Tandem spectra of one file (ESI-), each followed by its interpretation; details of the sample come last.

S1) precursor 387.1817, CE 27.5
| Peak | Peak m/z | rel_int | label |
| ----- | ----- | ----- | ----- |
| 1 | 57.034 | 91 | C3H5O- |
| 2 | 81.035 | 81 | C5H5O- |
| 3 | 123.045 | 78 | C7H7O2- |
| 4 | 125.025 | 165 | C6H5O3- |
| 5 | 257.191 | 235 | C18H25O- |
| 6 | 259.170 | 114 | C17H23O2- |
| 7 | 299.201 | 170 |  |
| 8 | 301.182 | 141 | C19H25O3- |
| 9 | 343.192 | 403 | C21H27O4- |
| 10 | 387.181 | 999 | precursor |
Result: The ion is C22H27O6-.

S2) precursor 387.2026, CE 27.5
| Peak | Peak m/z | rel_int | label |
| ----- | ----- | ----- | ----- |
| 1 | 59.014 | 843 | C2H3O2- |
| 2 | 71.014 | 999 | C3H3O2- |
| 3 | 73.030 | 256 | C3H5O2- |
| 4 | 85.030 | 396 | C4H5O2- |
| 5 | 89.025 | 458 | C3H5O3- |
| 6 | 101.025 | 722 | C4H5O3- |
| 7 | 113.025 | 423 | C5H5O3- |
| 8 | 119.035 | 152 | C4H7O4- |
| 9 | 161.046 | 351 | C6H9O5- |
| 10 | 225.150 | 323 | C13H21O3- |
Result: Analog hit: 2-(6-hydroxy-2,6-dimethylocta-2,7-dienoxy)-6-(hydroxymethyl)oxane-3,4,5-triol | C=CC(C)(O)CCC=C(C)COC1OC(CO)C(O)C(O)C1O | [M-H]- | delta +56.0262 | +C3H4O. That gives C19H32O8 ([M-H]-). The formula is firmer than the structure.

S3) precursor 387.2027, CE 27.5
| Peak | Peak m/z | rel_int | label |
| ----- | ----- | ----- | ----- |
| 1 | 59.014 | 464 | C2H3O2- |
| 2 | 71.014 | 999 | C3H3O2- |
| 3 | 73.030 | 279 | C3H5O2- |
| 4 | 83.014 | 134 | C4H3O2- |
| 5 | 85.030 | 433 | C4H5O2- |
| 6 | 89.025 | 221 | C3H5O3- |
| 7 | 101.025 | 668 | C4H5O3- |
| 8 | 113.025 | 408 | C5H5O3- |
| 9 | 161.046 | 440 | C6H9O5- |
| 10 | 387.203 | 263 | precursor |
Result: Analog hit: a known compound | CC(O)C=CC1C(C)C(OC2OC(CO)C(O)C(O)C2O)C(O)CC1(C)C | [M-H]- | delta -2.0157 | -H2. Ion C19H31O8-, neutral C19H32O8.

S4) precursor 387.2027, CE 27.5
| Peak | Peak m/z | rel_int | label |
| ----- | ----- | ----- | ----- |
| 1 | 59.014 | 540 | C2H3O2- |
| 2 | 71.014 | 999 | C3H3O2- |
| 3 | 73.030 | 324 | C3H5O2- |
| 4 | 85.030 | 426 | C4H5O2- |
| 5 | 87.009 | 150 | C3H3O3- |
| 6 | 89.025 | 223 | C3H5O3- |
| 7 | 101.025 | 665 | C4H5O3- |
| 8 | 113.025 | 440 | C5H5O3- |
| 9 | 161.046 | 569 | C6H9O5- |
| 10 | 387.203 | 349 | precursor |
Result: Likely formula C19H32O8 ([M-H]-, ion C19H31O8-).

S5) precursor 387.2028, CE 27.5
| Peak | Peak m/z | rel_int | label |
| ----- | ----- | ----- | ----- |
| 1 | 59.014 | 636 | C2H3O2- |
| 2 | 71.014 | 999 | C3H3O2- |
| 3 | 73.030 | 263 | C3H5O2- |
| 4 | 85.030 | 438 | C4H5O2- |
| 5 | 89.025 | 431 | C3H5O3- |
| 6 | 101.025 | 709 | C4H5O3- |
| 7 | 113.025 | 437 | C5H5O3- |
| 8 | 119.035 | 130 | C4H7O4- |
| 9 | 161.046 | 406 | C6H9O5- |
| 10 | 387.203 | 246 | precursor |
Result: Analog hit: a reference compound | CC(O)C=CC1C(C)C(OC2OC(CO)C(O)C(O)C2O)C(O)CC1(C)C | [M-H]- | delta -2.0157 | -H2. Formula C19H32O8, [M-H]-.

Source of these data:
Source given for the study: Nephrolepis auriculata
Mass spectrometer: Q Exactive
Study: Reference metabolome of Nephrolepis auriculata, several tissues, redundant spectra removed
